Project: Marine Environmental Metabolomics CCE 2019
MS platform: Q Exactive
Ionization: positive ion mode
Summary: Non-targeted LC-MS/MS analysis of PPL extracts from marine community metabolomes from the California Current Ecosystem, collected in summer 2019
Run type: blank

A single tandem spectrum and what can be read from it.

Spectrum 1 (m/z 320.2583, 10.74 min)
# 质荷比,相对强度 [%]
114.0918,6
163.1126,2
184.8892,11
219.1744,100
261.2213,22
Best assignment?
Peaks explained: 261.2213 C18H29O+, 219.1744 C15H23O+, 114.0918 C6H12NO+. Composition C20H34NO2+; not identified further. Class: Benzene and substituted derivatives.
